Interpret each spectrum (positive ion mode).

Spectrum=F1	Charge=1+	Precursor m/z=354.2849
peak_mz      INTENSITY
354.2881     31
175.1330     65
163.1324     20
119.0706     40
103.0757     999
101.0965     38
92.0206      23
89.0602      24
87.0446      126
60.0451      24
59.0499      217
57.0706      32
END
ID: C17H40NO6+; most likely C17H36O6 as [M+NH4]+. No structure assigned. Class: Organooxygen compounds. Estimated probability 0.95. Eluted at 1035 s.
Possible structures for C17H36O6 [M+NH4]+ (probability): CCCCOCCOCCOCOCCOCCOCCCC: 42%; none of these: 58%
Peak formulas, by exact mass: 59.0499 C3H7O+; 87.0446 C4H7O2+; 103.0757 C5H11O2+; 119.0706 C5H11O3+; 175.1330 C9H19O3+ (C8H21NO3 lost); 354.2881 C17H40NO6+ precursor

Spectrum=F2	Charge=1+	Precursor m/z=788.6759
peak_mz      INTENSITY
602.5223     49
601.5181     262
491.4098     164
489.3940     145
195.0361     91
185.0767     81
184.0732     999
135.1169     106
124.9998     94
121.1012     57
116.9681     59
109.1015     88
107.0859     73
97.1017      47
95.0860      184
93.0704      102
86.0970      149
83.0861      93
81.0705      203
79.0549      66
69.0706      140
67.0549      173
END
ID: Level 4: C49H90NO6+. Eluted at 1037 s.
Peak formulas, by exact mass: 67.0549 C5H7+; 69.0706 C5H9+; 79.0549 C6H7+; 81.0705 C6H9+; 83.0861 C6H11+; 86.0970 C5H12N+; 93.0704 C7H9+; 95.0860 C7H11+; 97.1017 C7H13+; 107.0859 C8H11+; 109.1015 C8H13+; 121.1012 C9H13+; 135.1169 C10H15+; 184.0732 C9H12O4+•; 489.3940 C31H53O4+; 491.4098 C31H55O4+

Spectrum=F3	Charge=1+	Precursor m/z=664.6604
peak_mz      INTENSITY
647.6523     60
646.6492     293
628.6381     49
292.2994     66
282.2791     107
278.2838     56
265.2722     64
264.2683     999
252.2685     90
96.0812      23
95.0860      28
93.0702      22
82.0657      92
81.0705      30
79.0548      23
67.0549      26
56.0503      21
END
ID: Fragments are those of a ceramide. Mass fits Cer 18:1;O2/25:0, C43H85NO3, as [M+H]+. Eluted at 1041 s.
Peak formulas, by exact mass: 82.0657 C5H8N+; 252.2685 C17H34N+; 282.2791 C18H36NO+

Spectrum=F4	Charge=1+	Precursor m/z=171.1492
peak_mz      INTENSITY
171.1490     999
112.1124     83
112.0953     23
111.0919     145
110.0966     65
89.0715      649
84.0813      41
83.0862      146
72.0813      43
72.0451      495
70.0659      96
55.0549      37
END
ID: C9H19N2O+; most likely C9H18N2O as [M+H]+. No structure assigned. Estimated probability 0.92. Eluted at 1041 s.
Possible structures for C9H18N2O [M+H]+ (probability): 3-Cyclohexyl-1,1-dimethylurea, CN(C)C(=O)NC1CCCCC1: 28%; none of these: 72%
Peak formulas, by exact mass: 55.0549 C4H7+ (C5H12N2O lost); 70.0659 C4H8N+ (C5H11NO lost); 72.0451 C3H6NO+ (C6H13N lost); 72.0813 C4H10N+ (C5H9NO lost); 83.0862 C6H11+ (C3H8N2O lost); 84.0813 C5H10N+ (C4H9NO lost); 89.0715 C3H9N2O+ (C6H10 lost); 110.0966 C7H12N+ (C2H7NO lost); 111.0919 C6H11N2+ (C3H8O lost); 112.1124 C7H14N+ (C2H5NO lost); 171.1490 C9H19N2O+ precursor

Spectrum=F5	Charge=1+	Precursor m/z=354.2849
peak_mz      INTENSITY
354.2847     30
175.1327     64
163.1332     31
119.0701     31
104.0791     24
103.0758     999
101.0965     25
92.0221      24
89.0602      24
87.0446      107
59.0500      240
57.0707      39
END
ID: C17H40NO6+; most likely C17H36O6 as [M+NH4]+. No structure assigned. Class: Organooxygen compounds. Estimated probability 0.95. Eluted at 1045 s.
Possible structures for C17H36O6 [M+NH4]+ (probability): CCCCOCCOCCOCOCCOCCOCCCC: 42%; none of these: 58%
Peak formulas, by exact mass: 59.0500 C3H7O+; 87.0446 C4H7O2+; 103.0758 C5H11O2+; 175.1327 C9H19O3+ (C8H21NO3 lost); 354.2847 C17H40NO6+ precursor

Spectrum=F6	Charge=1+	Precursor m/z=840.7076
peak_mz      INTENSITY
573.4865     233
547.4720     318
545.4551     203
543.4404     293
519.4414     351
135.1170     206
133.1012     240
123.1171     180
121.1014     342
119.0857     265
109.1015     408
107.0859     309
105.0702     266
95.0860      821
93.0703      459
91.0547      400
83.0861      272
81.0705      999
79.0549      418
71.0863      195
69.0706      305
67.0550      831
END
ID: Lipid: TG 50:6 (C53H90O6, [M+NH4]+). Eluted at 1046 s.
Peak formulas, by exact mass: 67.0550 C5H7+; 69.0706 C5H9+; 71.0863 C5H11+; 79.0549 C6H7+; 81.0705 C6H9+; 83.0861 C6H11+; 91.0547 C7H7+; 93.0703 C7H9+; 95.0860 C7H11+; 105.0702 C8H9+; 107.0859 C8H11+; 109.1015 C8H13+; 119.0857 C9H11+; 121.1014 C9H13+; 123.1171 C9H15+; 133.1012 C10H13+; 135.1170 C10H15+; 519.4414 C33H59O4+; 547.4720 C35H63O4+

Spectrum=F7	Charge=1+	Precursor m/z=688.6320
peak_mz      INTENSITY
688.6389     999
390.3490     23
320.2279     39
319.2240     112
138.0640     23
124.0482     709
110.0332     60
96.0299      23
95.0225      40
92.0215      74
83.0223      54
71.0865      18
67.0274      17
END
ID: Not annotated. Eluted at 1049 s.

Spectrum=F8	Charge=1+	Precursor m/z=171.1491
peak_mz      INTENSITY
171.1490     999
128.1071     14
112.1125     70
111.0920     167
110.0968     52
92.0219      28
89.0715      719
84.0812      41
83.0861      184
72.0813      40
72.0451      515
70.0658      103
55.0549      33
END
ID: C9H19N2O+; most likely C9H18N2O as [M+H]+. No structure assigned. Estimated probability 0.92. Eluted at 1050 s.
Possible structures for C9H18N2O [M+H]+ (probability): 3-Cyclohexyl-1,1-dimethylurea, CN(C)C(=O)NC1CCCCC1: 28%; none of these: 72%
Peak formulas, by exact mass: 55.0549 C4H7+ (C5H12N2O lost); 70.0658 C4H8N+ (C5H11NO lost); 72.0451 C3H6NO+ (C6H13N lost); 72.0813 C4H10N+ (C5H9NO lost); 83.0861 C6H11+ (C3H8N2O lost); 84.0812 C5H10N+ (C4H9NO lost); 89.0715 C3H9N2O+ (C6H10 lost); 110.0968 C7H12N+ (C2H7NO lost); 111.0920 C6H11N2+ (C3H8O lost); 112.1125 C7H14N+ (C2H5NO lost); 171.1490 C9H19N2O+ precursor

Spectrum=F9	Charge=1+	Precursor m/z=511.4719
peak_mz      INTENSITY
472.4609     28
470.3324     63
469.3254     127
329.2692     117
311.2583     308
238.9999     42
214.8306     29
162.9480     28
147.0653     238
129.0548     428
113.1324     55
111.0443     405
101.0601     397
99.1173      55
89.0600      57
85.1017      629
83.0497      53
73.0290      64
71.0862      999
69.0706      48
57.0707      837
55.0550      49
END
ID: Ion formula C32H63O4+; adduct and structure open. Class: Fatty Acyls. Estimated probability 0.99. Eluted at 1050 s.
Peak formulas, by exact mass: 55.0550 C4H7+; 57.0707 C4H9+; 69.0706 C5H9+; 71.0862 C5H11+; 73.0290 C3H5O2+; 83.0497 C5H7O+; 85.1017 C6H13+; 99.1173 C7H15+; 101.0601 C5H9O2+; 111.0443 C6H7O2+; 113.1324 C8H17+; 129.0548 C6H9O3+; 147.0653 C6H11O4+; 311.2583 C19H35O3+; 329.2692 C19H37O4+ (C13H26 lost)

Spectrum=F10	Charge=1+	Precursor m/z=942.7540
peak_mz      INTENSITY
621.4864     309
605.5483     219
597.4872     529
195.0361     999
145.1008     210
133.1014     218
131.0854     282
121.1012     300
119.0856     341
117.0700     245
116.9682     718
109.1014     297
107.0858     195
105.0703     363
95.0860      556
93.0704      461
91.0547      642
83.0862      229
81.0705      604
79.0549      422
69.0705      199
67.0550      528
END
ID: Lipid: TG 58:11 (C61H96O6, [M+NH4]+). Eluted at 1051 s.
Peak formulas, by exact mass: 67.0550 C5H7+; 69.0705 C5H9+; 79.0549 C6H7+; 81.0705 C6H9+; 83.0862 C6H11+; 91.0547 C7H7+; 93.0704 C7H9+; 95.0860 C7H11+; 105.0703 C8H9+; 107.0858 C8H11+; 109.1014 C8H13+; 117.0700 C9H9+; 119.0856 C9H11+; 121.1012 C9H13+; 131.0854 C10H11+; 133.1014 C10H13+; 145.1008 C11H13+

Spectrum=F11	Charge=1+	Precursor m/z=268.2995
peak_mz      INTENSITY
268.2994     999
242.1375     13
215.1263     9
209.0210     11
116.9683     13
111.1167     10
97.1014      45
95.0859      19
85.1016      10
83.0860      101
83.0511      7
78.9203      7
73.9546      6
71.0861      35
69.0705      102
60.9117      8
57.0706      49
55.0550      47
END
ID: Ion formula C18H38N+; adduct and structure open. Class: Harmala alkaloids. Estimated probability 1.00. Eluted at 1052 s.
Peak formulas, by exact mass: 55.0550 C4H7+; 57.0706 C4H9+; 69.0705 C5H9+ (C13H29N lost); 71.0861 C5H11+ (C13H27N lost); 83.0860 C6H11+ (C12H27N lost); 85.1016 C6H13+ (C12H25N lost); 95.0859 C7H11+ (C11H27N lost); 97.1014 C7H13+ (C11H25N lost); 111.1167 C8H15+ (C10H23N lost); 268.2994 C18H38N+ precursor

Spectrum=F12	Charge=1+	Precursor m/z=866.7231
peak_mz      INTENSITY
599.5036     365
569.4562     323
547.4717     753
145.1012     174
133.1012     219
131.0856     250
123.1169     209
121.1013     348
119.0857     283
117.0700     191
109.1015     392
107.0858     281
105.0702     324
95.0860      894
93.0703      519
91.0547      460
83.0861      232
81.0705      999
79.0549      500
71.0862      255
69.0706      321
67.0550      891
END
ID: triacylglycerol; TG 52:7; C55H92O6; [M+NH4]+. Eluted at 1052 s.
Peak formulas, by exact mass: 67.0550 C5H7+; 69.0706 C5H9+; 71.0862 C5H11+; 79.0549 C6H7+; 81.0705 C6H9+; 83.0861 C6H11+; 91.0547 C7H7+; 93.0703 C7H9+; 95.0860 C7H11+; 105.0702 C8H9+; 107.0858 C8H11+; 109.1015 C8H13+; 117.0700 C9H9+; 119.0857 C9H11+; 121.1013 C9H13+; 123.1169 C9H15+; 131.0856 C10H11+; 133.1012 C10H13+; 145.1012 C11H13+; 599.5036 C39H67O4+

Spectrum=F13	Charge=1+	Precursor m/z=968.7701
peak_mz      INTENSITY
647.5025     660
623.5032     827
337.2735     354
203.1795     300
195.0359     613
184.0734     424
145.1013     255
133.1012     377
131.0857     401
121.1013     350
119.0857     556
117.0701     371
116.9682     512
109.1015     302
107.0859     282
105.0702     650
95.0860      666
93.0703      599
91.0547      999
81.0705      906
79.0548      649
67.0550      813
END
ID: Level 3: TG 60:12 | C63H98O6 | [M+NH4]+. Eluted at 1054 s.
Peak formulas, by exact mass: 67.0550 C5H7+; 79.0548 C6H7+; 81.0705 C6H9+; 91.0547 C7H7+; 93.0703 C7H9+; 95.0860 C7H11+; 105.0702 C8H9+; 107.0859 C8H11+; 109.1015 C8H13+; 117.0701 C9H9+; 119.0857 C9H11+; 121.1013 C9H13+; 131.0857 C10H11+; 133.1012 C10H13+; 145.1013 C11H13+; 203.1795 C15H23+

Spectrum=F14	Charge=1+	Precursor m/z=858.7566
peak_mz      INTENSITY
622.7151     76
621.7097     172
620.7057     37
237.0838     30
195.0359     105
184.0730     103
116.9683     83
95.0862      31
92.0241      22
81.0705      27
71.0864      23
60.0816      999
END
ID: Not annotated. Eluted at 1054 s.

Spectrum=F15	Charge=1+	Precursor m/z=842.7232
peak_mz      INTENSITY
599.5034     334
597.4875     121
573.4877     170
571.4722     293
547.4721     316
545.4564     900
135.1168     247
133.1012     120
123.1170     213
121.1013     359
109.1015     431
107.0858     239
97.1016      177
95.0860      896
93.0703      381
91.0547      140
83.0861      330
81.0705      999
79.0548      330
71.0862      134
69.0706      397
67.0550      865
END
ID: Level 3: TG 50:5 | C53H92O6 | [M+NH4]+. Sum composition; the individual chains are not resolved. Eluted at 1054 s.
Peak formulas, by exact mass: 67.0550 C5H7+; 69.0706 C5H9+; 71.0862 C5H11+; 79.0548 C6H7+; 81.0705 C6H9+; 83.0861 C6H11+; 91.0547 C7H7+; 93.0703 C7H9+; 95.0860 C7H11+; 97.1016 C7H13+; 107.0858 C8H11+; 109.1015 C8H13+; 121.1013 C9H13+; 123.1170 C9H15+; 133.1012 C10H13+; 135.1168 C10H15+; 545.4564 C35H61O4+; 547.4721 C35H63O4+; 571.4722 C37H63O4+; 573.4877 C37H65O4+; 599.5034 C39H67O4+

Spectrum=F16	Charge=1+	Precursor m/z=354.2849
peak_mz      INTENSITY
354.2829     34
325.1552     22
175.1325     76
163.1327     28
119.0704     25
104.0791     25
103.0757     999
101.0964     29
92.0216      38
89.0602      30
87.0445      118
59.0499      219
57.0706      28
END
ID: C17H40NO6+; most likely C17H36O6 as [M+NH4]+. No structure assigned. Class: Organooxygen compounds. Estimated probability 0.95. Eluted at 1055 s.
Possible structures for C17H36O6 [M+NH4]+ (probability): CCCCOCCOCCOCOCCOCCOCCCC: 42%; none of these: 58%
Peak formulas, by exact mass: 59.0499 C3H7O+; 87.0445 C4H7O2+; 103.0757 C5H11O2+; 175.1325 C9H19O3+ (C8H21NO3 lost); 354.2829 C17H40NO6+ precursor

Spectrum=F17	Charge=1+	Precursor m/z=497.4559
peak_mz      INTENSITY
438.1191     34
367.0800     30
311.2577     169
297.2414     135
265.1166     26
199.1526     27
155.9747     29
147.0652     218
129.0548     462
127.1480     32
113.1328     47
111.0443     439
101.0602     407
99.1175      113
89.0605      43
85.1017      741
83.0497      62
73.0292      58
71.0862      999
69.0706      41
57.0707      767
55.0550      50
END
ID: Ion formula C31H61O4+; adduct and structure open. Class: Fatty Acyls. Estimated probability 0.99. Eluted at 1056 s.
Peak formulas, by exact mass: 55.0550 C4H7+; 57.0707 C4H9+; 69.0706 C5H9+; 71.0862 C5H11+; 73.0292 C3H5O2+; 83.0497 C5H7O+; 85.1017 C6H13+; 99.1175 C7H15+; 101.0602 C5H9O2+; 111.0443 C6H7O2+; 113.1328 C8H17+; 129.0548 C6H9O3+; 147.0652 C6H11O4+

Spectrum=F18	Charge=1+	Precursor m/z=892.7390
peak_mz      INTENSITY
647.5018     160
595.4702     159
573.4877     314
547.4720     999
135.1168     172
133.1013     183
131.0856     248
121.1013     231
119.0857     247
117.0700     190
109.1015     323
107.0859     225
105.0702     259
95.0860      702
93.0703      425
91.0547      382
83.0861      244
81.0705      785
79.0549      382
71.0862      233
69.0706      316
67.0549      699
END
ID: [M+NH4]+ of TG 54:8, C57H94O6 (rule-based lipid annotation). Eluted at 1057 s.
Peak formulas, by exact mass: 67.0549 C5H7+; 69.0706 C5H9+; 71.0862 C5H11+; 79.0549 C6H7+; 81.0705 C6H9+; 83.0861 C6H11+; 91.0547 C7H7+; 93.0703 C7H9+; 95.0860 C7H11+; 105.0702 C8H9+; 107.0859 C8H11+; 109.1015 C8H13+; 117.0700 C9H9+; 119.0857 C9H11+; 121.1013 C9H13+; 131.0856 C10H11+; 133.1013 C10H13+; 135.1168 C10H15+; 547.4720 C35H63O4+; 573.4877 C37H65O4+

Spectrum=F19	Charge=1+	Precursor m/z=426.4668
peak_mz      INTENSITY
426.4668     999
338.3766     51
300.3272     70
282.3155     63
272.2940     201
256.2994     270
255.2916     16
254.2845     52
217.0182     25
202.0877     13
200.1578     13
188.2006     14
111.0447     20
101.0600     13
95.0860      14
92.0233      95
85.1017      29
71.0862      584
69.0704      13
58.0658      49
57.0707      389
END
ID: Ion formula C28H60NO+; adduct and structure open. Estimated probability 0.98. Eluted at 1058 s.
Peak formulas, by exact mass: 57.0707 C4H9+; 58.0658 C3H8N+; 71.0862 C5H11+; 85.1017 C6H13+; 254.2845 C17H36N+ (C11H24O lost); 282.3155 C19H40N+ (C9H20O lost); 300.3272 C19H42NO+ (C9H18 lost); 426.4668 C28H60NO+ precursor

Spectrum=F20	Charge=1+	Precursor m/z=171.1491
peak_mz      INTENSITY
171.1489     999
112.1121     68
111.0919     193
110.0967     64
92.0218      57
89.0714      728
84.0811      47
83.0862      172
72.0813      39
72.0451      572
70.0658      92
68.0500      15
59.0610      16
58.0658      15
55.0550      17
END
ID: C9H19N2O+; most likely C9H18N2O as [M+H]+. No structure assigned. Estimated probability 0.92. Eluted at 1060 s.
Possible structures for C9H18N2O [M+H]+ (probability): 3-Cyclohexyl-1,1-dimethylurea, CN(C)C(=O)NC1CCCCC1: 28%; none of these: 72%
Peak formulas, by exact mass: 70.0658 C4H8N+ (C5H11NO lost); 72.0451 C3H6NO+ (C6H13N lost); 72.0813 C4H10N+ (C5H9NO lost); 83.0862 C6H11+ (C3H8N2O lost); 84.0811 C5H10N+ (C4H9NO lost); 89.0714 C3H9N2O+ (C6H10 lost); 110.0967 C7H12N+ (C2H7NO lost); 111.0919 C6H11N2+ (C3H8O lost); 112.1121 C7H14N+ (C2H5NO lost); 171.1489 C9H19N2O+ precursor

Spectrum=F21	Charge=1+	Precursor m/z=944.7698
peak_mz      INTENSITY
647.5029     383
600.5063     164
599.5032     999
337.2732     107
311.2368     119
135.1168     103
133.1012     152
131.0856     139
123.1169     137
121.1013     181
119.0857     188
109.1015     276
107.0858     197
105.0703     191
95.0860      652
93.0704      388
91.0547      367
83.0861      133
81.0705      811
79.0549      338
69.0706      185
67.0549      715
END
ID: Level 3: TG 58:10 | C61H98O6 | [M+NH4]+. Eluted at 1061 s.
Peak formulas, by exact mass: 67.0549 C5H7+; 69.0706 C5H9+; 79.0549 C6H7+; 81.0705 C6H9+; 83.0861 C6H11+; 91.0547 C7H7+; 93.0704 C7H9+; 95.0860 C7H11+; 105.0703 C8H9+; 107.0858 C8H11+; 109.1015 C8H13+; 119.0857 C9H11+; 121.1013 C9H13+; 123.1169 C9H15+; 131.0856 C10H11+; 133.1012 C10H13+; 135.1168 C10H15+; 311.2368 C22H31O+; 599.5032 C39H67O4+

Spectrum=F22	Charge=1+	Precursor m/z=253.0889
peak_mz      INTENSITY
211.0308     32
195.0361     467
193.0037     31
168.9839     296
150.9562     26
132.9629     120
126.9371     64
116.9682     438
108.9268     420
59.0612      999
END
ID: Unknown. Eluted at 1061 s.

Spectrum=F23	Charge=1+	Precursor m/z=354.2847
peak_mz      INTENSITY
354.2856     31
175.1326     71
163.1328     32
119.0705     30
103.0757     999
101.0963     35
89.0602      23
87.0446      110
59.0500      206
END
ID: C17H40NO6+; most likely C17H36O6 as [M+NH4]+. No structure assigned. Class: Organooxygen compounds. Estimated probability 0.95. Eluted at 1065 s.
Possible structures for C17H36O6 [M+NH4]+ (probability): CCCCOCCOCCOCOCCOCCOCCCC: 42%; none of these: 58%
Peak formulas, by exact mass: 59.0500 C3H7O+; 87.0446 C4H7O2+; 103.0757 C5H11O2+; 175.1326 C9H19O3+ (C8H21NO3 lost); 354.2856 C17H40NO6+ precursor

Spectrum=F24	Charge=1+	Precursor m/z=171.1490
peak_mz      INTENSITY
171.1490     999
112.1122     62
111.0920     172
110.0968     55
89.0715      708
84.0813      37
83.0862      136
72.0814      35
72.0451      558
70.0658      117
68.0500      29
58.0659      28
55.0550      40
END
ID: C9H19N2O+; most likely C9H18N2O as [M+H]+. No structure assigned. Estimated probability 0.92. Eluted at 1070 s.
Possible structures for C9H18N2O [M+H]+ (probability): 3-Cyclohexyl-1,1-dimethylurea, CN(C)C(=O)NC1CCCCC1: 28%; none of these: 72%
Peak formulas, by exact mass: 55.0550 C4H7+ (C5H12N2O lost); 58.0659 C3H8N+ (C6H11NO lost); 68.0500 C4H6N+ (C5H13NO lost); 70.0658 C4H8N+ (C5H11NO lost); 72.0451 C3H6NO+ (C6H13N lost); 72.0814 C4H10N+ (C5H9NO lost); 83.0862 C6H11+ (C3H8N2O lost); 84.0813 C5H10N+ (C4H9NO lost); 89.0715 C3H9N2O+ (C6H10 lost); 110.0968 C7H12N+ (C2H7NO lost); 111.0920 C6H11N2+ (C3H8O lost); 112.1122 C7H14N+ (C2H5NO lost); 171.1490 C9H19N2O+ precursor

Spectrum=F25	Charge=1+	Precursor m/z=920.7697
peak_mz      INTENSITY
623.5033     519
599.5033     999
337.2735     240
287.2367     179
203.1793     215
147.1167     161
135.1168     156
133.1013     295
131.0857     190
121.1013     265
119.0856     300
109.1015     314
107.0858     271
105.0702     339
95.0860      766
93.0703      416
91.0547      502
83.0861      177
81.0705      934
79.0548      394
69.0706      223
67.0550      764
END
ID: [M+NH4]+ of TG 56:8, C59H98O6 (rule-based lipid annotation). Eluted at 1070 s.
Peak formulas, by exact mass: 67.0550 C5H7+; 69.0706 C5H9+; 79.0548 C6H7+; 81.0705 C6H9+; 83.0861 C6H11+; 91.0547 C7H7+; 93.0703 C7H9+; 95.0860 C7H11+; 105.0702 C8H9+; 107.0858 C8H11+; 109.1015 C8H13+; 119.0856 C9H11+; 121.1013 C9H13+; 131.0857 C10H11+; 133.1013 C10H13+; 135.1168 C10H15+; 147.1167 C11H15+; 203.1793 C15H23+; 599.5033 C39H67O4+; 623.5033 C41H67O4+

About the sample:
Source: Homo sapiens
Mass spectrometer: Q-Exactive MS
Study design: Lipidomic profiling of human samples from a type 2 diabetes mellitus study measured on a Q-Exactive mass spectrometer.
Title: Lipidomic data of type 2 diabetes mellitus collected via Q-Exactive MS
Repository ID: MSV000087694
